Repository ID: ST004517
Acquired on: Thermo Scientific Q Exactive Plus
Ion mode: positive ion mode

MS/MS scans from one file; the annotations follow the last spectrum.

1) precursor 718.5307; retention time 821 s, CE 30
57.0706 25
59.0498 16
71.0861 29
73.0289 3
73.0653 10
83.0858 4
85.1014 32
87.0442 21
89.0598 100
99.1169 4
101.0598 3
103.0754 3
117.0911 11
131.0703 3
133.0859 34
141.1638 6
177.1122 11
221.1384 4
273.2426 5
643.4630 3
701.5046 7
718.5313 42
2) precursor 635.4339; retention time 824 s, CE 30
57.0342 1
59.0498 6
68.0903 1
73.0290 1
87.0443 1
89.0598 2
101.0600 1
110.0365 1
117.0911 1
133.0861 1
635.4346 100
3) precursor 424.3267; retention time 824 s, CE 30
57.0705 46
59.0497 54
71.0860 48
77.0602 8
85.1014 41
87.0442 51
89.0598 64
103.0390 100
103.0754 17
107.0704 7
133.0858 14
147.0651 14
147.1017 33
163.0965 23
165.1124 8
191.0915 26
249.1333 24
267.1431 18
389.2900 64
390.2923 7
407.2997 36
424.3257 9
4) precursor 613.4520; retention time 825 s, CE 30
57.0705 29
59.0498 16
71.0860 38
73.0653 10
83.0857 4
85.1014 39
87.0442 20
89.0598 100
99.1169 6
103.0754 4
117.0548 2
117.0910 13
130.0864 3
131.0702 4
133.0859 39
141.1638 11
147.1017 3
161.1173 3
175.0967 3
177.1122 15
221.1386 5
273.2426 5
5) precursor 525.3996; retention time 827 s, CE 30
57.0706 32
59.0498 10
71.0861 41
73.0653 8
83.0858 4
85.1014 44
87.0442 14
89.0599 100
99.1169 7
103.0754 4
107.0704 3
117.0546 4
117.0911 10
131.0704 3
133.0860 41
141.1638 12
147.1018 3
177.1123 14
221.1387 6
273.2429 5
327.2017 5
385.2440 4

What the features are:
1 (718.5307): Likely formula C35H72O13 ([M+NH4]+, ion C35H76NO13+). Likely class: Organooxygen compounds.
Structure candidates for C35H72O13 [M+NH4]+, most likely first: CCCCCCCCCCCOCCOCCOCCOCCOCCOCCOCCOCCOCCOCCOCCOCCO (48%); other (52%)
Peaks: 718.5313: C35H76NO13+ precursor; 701.5046: C35H73O13+ loss of NH3; 273.2426: C16H33O3+; 221.1384: C10H21O5+; 177.1122: C8H17O4+; 141.1638: C10H21+; 117.0911: C6H13O2+; 89.0598: C4H9O2+; 87.0442: C4H7O2+; 85.1014: C6H13+; 73.0653: C4H9O+; 71.0861: C5H11+; 59.0498: C3H7O+; 57.0706: C4H9+
2 (635.4339): Likely formula C31H64O11 ([M+Na]+, ion C31H64NaO11+). Likely class: Organooxygen compounds. Another ion of the same compound would help confirm this. Estimated probability 0.90.
Peaks: 635.4346: C31H64NaO11+ precursor; 117.0911: C6H13O2+; 110.0365: C6H6O2+•; 101.0600: C5H9O2+; 89.0598: C4H9O2+; 87.0443: C4H7O2+; 73.0290: C3H5O2+; 59.0498: C3H7O+; 57.0342: C3H5O+
3 (424.3267): Likely formula C21H42O7 ([M+NH4]+, ion C21H46NO7+). Likely class: Carboxylic acids and derivatives. Estimated probability 0.91.
Peaks: 424.3257: C21H46NO7+ precursor; 407.2997: C21H43O7+ loss of NH3; 389.2900: C21H41O6+ loss of H2O + NH3; 267.1431: C11H23O7+; 191.0915: C8H15O5+; 165.1124: C7H17O4+; 163.0965: C7H15O4+; 147.1017: C7H15O3+; 147.0651: C6H11O4+; 107.0704: C4H11O3+; 103.0754: C5H11O2+; 103.0390: C4H7O3+; 89.0598: C4H9O2+; 87.0442: C4H7O2+; 85.1014: C6H13+; 77.0602: C3H9O2+; 71.0860: C5H11+; 59.0497: C3H7O+; 57.0705: C4H9+
4 (613.4520): Likely formula C31H64O11 ([M+H]+, ion C31H65O11+). Likely class: Organooxygen compounds.
Structure candidates for C31H64O11 [M+H]+, most likely first: CCCCCCCCCCCOCCOCCOCCOCCOCCOCCOCCOCCOCCOCCO (17%); CCCCCCCCCCOCCCOCCOCCOCCOCCOCCOCCOCCOCCOCCO (in silico) (6%); CCCCCCCCCCOCC(C)OCCOCCOCCOCCOCCOCCOCCOCCOCCO (in silico) (3%); other (74%)
Peaks: 273.2426: C16H33O3+; 221.1386: C10H21O5+; 177.1122: C8H17O4+; 141.1638: C10H21+; 131.0702: C6H11O3+; 117.0910: C6H13O2+; 99.1169: C7H15+; 89.0598: C4H9O2+; 87.0442: C4H7O2+; 85.1014: C6H13+; 83.0857: C6H11+; 73.0653: C4H9O+; 71.0860: C5H11+; 59.0498: C3H7O+; 57.0705: C4H9+
5 (525.3996): Likely formula C27H56O9 ([M+H]+, ion C27H57O9+). Likely class: Organooxygen compounds.
Structure candidates for C27H56O9 [M+H]+, most likely first: CCCCCCCCCCCOCCOCCOCCOCCOCCOCCOCCOCCO (30%); other (70%)
Peaks: 327.2017: C14H31O8+; 273.2429: C16H33O3+; 221.1387: C10H21O5+; 177.1123: C8H17O4+; 141.1638: C10H21+; 117.0911: C6H13O2+; 99.1169: C7H15+; 89.0599: C4H9O2+; 87.0442: C4H7O2+; 85.1014: C6H13+; 83.0858: C6H11+; 73.0653: C4H9O+; 71.0861: C5H11+; 59.0498: C3H7O+; 57.0706: C4H9+
